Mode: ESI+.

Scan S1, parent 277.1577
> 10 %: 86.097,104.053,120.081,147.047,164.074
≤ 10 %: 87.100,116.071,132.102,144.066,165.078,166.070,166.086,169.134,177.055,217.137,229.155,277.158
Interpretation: Main product ions: 164.074 C6H14NO2S+, 86.097 C5H12N+. Likely formula C12H24N2O3S ([M+H]+, ion C12H25N2O3S+). Retention time: 2.2 min.
Ranked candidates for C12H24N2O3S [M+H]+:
COC(=O)C(CCSC)NC(=O)C(N)CC(C)C (in silico) (0.12)
something else (0.88)

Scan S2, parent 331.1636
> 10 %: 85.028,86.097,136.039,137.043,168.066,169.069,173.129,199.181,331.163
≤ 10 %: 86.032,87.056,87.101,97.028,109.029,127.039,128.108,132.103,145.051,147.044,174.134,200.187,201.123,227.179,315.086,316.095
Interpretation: Likely formula C16H24N2O4 ([M+Na]+, ion C16H24N2NaO4+). Class: Carboxylic acids and derivatives. This ion alone may not settle the call. Retention time: 2.3 min.

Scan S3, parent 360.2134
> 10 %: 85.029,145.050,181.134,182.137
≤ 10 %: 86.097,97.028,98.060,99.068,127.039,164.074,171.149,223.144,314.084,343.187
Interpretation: Ion formula probably C16H30N3O6+. Retention time: 2.3 min.

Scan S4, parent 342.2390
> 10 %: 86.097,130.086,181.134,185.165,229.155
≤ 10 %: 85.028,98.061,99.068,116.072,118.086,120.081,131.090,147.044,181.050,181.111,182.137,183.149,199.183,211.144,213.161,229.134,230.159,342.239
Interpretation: Likely formula C17H31N3O4 ([M+H]+, ion C17H32N3O4+). Retention time: 2.3 min.

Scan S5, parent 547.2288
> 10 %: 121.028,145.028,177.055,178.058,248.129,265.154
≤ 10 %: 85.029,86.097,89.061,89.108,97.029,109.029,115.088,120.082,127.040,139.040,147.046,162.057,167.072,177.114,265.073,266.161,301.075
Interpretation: Ion formula C27H35N2O10+; adduct and structure open. Retention time: 2.3 min.

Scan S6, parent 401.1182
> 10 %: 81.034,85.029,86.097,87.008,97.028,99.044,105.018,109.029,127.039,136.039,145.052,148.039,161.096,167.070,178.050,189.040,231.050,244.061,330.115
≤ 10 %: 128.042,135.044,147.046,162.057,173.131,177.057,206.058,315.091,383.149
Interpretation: Fragment formulas: 244.061 C13H10NO4+, 178.050 C9H8NO3+, 136.039 C7H6NO2+, 127.039 C6H7O3+, 109.029 C6H5O2+, 85.029 C4H5O2+. Likely formula C16H17NO10 ([M+NH4]+, ion C16H21N2O10+). Retention time: 2.3 min.

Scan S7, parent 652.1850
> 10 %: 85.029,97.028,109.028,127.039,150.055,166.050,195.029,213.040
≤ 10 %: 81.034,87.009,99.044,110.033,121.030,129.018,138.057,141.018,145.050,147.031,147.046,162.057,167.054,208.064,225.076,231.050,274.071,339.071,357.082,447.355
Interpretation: Ion formula C29H34NO16+; adduct and structure open. Retention time: 2.3 min.

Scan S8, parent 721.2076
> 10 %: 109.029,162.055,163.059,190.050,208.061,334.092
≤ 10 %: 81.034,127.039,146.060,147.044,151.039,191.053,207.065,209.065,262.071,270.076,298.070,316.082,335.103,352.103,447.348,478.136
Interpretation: Not annotated. Retention time: 2.3 min.

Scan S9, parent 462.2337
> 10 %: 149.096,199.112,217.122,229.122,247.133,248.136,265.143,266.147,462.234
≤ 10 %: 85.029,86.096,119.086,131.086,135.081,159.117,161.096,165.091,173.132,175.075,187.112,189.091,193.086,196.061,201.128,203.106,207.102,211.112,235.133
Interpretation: Assigned ions: 265.143 C15H21O4+, 247.133 C15H19O3+. Likely formula C21H32O10 ([M+NH4]+, ion C21H36NO10+). Retention time: 2.4 min.
Ranked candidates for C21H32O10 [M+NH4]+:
dihydrophaseic acid 4-O-glucoside, CC(C=CC1(O)C2(C)COC1(C)CC(OC1OC(CO)C(O)C(O)C1O)C2)=CC(=O)O (0.27)
CC1C2(OC3OC(CO)C(O)C(O)C3O)CC34CC(=O)OC3(CC(O)C4C)C1(C)CO2 (0.05)
something else (0.68)

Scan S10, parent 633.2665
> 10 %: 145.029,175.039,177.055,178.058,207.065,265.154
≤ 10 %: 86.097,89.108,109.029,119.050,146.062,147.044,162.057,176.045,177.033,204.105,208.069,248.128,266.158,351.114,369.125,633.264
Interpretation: Likely formula C31H40N2O12 ([M+H]+, ion C31H41N2O12+). Retention time: 2.5 min.

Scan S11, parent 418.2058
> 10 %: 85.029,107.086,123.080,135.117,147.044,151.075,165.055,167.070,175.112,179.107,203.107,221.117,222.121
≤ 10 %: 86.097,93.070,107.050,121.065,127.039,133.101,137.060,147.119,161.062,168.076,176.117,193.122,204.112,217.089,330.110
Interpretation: Fragments: 221.117 C13H17O3+, 167.070 C9H11O3+, 123.080 C8H11O+. Likely formula C19H28O9 ([M+NH4]+, ion C19H32NO9+). Retention time: 2.5 min.

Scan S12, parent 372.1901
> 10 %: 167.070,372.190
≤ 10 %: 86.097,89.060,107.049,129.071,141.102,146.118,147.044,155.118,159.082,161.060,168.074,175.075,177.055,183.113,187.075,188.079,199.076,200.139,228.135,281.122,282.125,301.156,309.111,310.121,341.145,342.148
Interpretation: Likely formula C18H27N3O4 ([M+Na]+, ion C18H27N3NaO4+). This ion alone may not settle the call. Retention time: 2.6 min.

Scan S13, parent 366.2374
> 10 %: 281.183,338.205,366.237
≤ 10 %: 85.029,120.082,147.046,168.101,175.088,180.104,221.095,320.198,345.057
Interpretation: Likely formula C17H33N3O4 ([M+Na]+, ion C17H33N3NaO4+). Class: Polypeptides. This ion alone may not settle the call. Retention time: 2.7 min.

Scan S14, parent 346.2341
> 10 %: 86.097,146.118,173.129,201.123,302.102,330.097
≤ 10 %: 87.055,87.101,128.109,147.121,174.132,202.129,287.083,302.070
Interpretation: Main product ions: 173.129 C8H17N2O2+, 146.118 C7H16NO2+, 86.097 C5H12N+. Likely formula C16H31N3O5 ([M+H]+, ion C16H32N3O5+). Retention time: 2.7 min.

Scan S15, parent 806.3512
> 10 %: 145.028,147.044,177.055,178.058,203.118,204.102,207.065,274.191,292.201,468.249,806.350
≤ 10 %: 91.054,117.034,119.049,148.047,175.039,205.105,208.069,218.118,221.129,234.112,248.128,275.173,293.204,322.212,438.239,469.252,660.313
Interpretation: Main product ions: 207.065 C11H11O4+, 204.102 C12H14NO2+, 177.055 C10H9O3+, 147.044 C9H7O2+. Likely formula C42H51N3O13 ([M+H]+, ion C42H52N3O13+). Retention time: 2.7 min.

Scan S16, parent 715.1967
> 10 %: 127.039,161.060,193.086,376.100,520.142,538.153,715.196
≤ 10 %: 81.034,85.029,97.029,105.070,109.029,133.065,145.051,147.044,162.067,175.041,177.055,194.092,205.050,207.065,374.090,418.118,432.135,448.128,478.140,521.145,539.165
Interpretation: Formula C25H38N4O18S ([M+H]+), rings plus double bonds: 9. No structure assigned. Retention time: 2.7 min.

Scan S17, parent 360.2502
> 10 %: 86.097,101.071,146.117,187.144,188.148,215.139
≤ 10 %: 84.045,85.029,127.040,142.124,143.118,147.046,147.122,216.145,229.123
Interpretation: Likely formula C17H33N3O5 ([M+H]+, ion C17H34N3O5+). Retention time: 2.8 min.

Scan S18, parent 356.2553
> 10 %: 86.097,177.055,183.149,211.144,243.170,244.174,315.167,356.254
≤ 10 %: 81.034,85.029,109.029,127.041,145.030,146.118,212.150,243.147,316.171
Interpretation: Likely formula C18H33N3O4 ([M+H]+, ion C18H34N3O4+). Retention time: 2.8 min.

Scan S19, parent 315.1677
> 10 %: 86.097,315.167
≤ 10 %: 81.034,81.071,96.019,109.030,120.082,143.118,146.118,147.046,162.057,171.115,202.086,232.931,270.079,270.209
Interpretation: Likely formula C16H24N2O3 ([M+Na]+, ion C16H24N2NaO3+). This ion alone may not settle the call. Retention time: 2.8 min.

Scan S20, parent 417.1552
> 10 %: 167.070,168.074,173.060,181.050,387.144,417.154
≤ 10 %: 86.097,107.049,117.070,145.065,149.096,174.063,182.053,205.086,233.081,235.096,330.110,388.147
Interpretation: Main product ions: 181.050 C9H9O4+, 173.060 C11H9O2+, 167.070 C9H11O3+. Ion formula C22H25O8+; adduct and structure open. Class: Furanoid lignans. Retention time: 2.8 min.
Ranked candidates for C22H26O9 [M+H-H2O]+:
Ciwujiatone, COc1cc(C(=O)C2COC(c3cc(OC)c(O)c(OC)c3)C2CO)cc(OC)c1O (0.32)
something else (0.68)

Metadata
Sample origin: Zea mays with Bacillus subtilis
Mass spectrometer: Q-Exactive
Preparation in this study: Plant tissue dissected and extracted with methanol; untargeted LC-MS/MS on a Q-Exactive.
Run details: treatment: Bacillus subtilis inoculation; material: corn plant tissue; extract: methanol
Study: Corn-Bacillus Interaction V
Keywords: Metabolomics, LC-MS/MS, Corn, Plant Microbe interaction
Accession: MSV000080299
